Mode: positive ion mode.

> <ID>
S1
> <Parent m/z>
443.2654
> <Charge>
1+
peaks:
107.898 -> I=2 | 112.938 -> I=5
116.966 -> I=12 | 181.865 -> I=4
189.018 -> I=67 | 189.066 -> I=11
197.925 -> I=2 | 199.971 -> I=3
205.060 -> I=11 | 228.989 -> I=6
233.118 -> I=100 = C14H17O3+ | 255.024 -> I=2
264.977 -> I=6 | 275.303 -> I=3
324.394 -> I=4 | 329.779 -> I=3
343.095 -> I=3 | 359.718 -> I=3
361.063 -> I=1 | 381.187 -> I=16
391.299 -> I=10 | 391.361 -> I=3
437.301 -> I=2
Assignment: The ion is C22H36N4NaO4+. Another ion of the same compound would help confirm this. RT = 8.4 min

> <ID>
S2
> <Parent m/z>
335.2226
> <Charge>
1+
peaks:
105.069 -> I=66 = C8H9+ | 107.049 -> I=18 = C7H7O+
107.082 -> I=9 | 109.065 -> I=100 = C7H9O+
109.100 -> I=34 = C8H13+ | 110.072 -> I=11
111.079 -> I=13 = C7H11O+ | 115.053 -> I=10 = C9H7+
117.070 -> I=9 = C9H9+ | 119.086 -> I=23 = C9H11+
123.083 -> I=10 | 125.057 -> I=17
127.052 -> I=9 | 129.070 -> I=16 = C10H9+
131.088 -> I=17 | 144.088 -> I=10
147.114 -> I=14 | 157.102 -> I=9 = C12H13+
159.075 -> I=17 | 161.985 -> I=8
168.092 -> I=8 | 171.111 -> I=24
172.049 -> I=9 | 178.080 -> I=20
179.085 -> I=9 | 183.109 -> I=9
187.143 -> I=9 | 276.013 -> I=18
Assignment: The ion is C20H31O4+. RT = 14.4 min

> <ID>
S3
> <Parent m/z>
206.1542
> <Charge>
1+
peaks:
103.051 -> I=4 | 105.069 -> I=100 = C8H9+
105.135 -> I=2 | 106.076 -> I=7
106.095 -> I=3 | 109.096 -> I=1
115.054 -> I=54 | 116.062 -> I=6
117.069 -> I=50 = C9H9+ | 118.079 -> I=24
119.084 -> I=3 | 128.064 -> I=8
128.098 -> I=2 | 131.082 -> I=8
133.101 -> I=91 = C10H13+ | 133.996 -> I=2
134.107 -> I=29 | 135.926 -> I=1
153.961 -> I=3 | 158.034 -> I=4
158.839 -> I=1 | 192.055 -> I=5
201.048 -> I=1
Assignment: The ion is C13H20NO+. RT = 16.2 min

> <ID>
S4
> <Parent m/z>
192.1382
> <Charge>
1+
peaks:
101.039 -> I=6 = C8H5+ | 102.043 -> I=4
103.056 -> I=44 | 104.057 -> I=2
105.070 -> I=66 = C8H9+ | 106.073 -> I=6
115.055 -> I=63 = C9H7+ | 115.152 -> I=2
115.870 -> I=1 | 116.058 -> I=16
116.853 -> I=1 | 117.070 -> I=77 = C9H9+
118.075 -> I=29 | 119.073 -> I=2
131.085 -> I=17 = C10H11+ | 131.868 -> I=2
131.898 -> I=2 | 131.931 -> I=1
133.101 -> I=100 = C10H13+ | 134.045 -> I=3
134.103 -> I=31 | 135.104 -> I=2
149.047 -> I=1 | 163.053 -> I=4
Assignment: The ion is C12H18NO+. RT = 15.0 min

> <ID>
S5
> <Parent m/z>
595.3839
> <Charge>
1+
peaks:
111.039 -> I=4 | 112.049 -> I=9
125.054 -> I=2 | 127.035 -> I=3
141.051 -> I=3 = C5H10NaO3+ | 142.055 -> I=2
155.066 -> I=9 | 156.073 -> I=2
163.069 -> I=1 | 170.096 -> I=2
171.061 -> I=11 | 187.090 -> I=2
199.094 -> I=5 = C8H16NaO4+ | 214.114 -> I=2
215.090 -> I=4 | 230.111 -> I=2
243.120 -> I=3 = C10H20NaO5+ | 271.151 -> I=2
273.167 -> I=2 | 331.177 -> I=5 = C16H27O7+
347.174 -> I=3 | 348.164 -> I=2
377.230 -> I=1 = C20H34NaO5+ | 509.268 -> I=16 = C25H42NaO9+
510.281 -> I=7 | 511.284 -> I=2
523.286 -> I=4 = C26H44NaO9+ | 595.384 -> I=100 = C31H56NaO9+ (precursor)
Assignment: C31H56NaO9+; most likely C31H56O9 as [M+Na]+. No structure assigned. RT = 22.2 min.
Structure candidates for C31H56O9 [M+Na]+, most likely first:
33% CCCCCCC(C)(C)c1ccc(OCCOCCOCCOCCOCCOCCOCCOCCO)cc1
3% CCC(C)(C)CC(C)(C)c1ccc(OCCOCCOCCOCCOCCOCCOCCOCCO)cc1 (in silico)
64% other

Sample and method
Sample origin: Salinispora
Mass spectrometer: 6520 Quadrupole Time-of-Flight LC/MS
Project: Molecular networking and pattern-based genome mining improves discovery of biosynthetic gene clusters and their products from Salinispora
Repository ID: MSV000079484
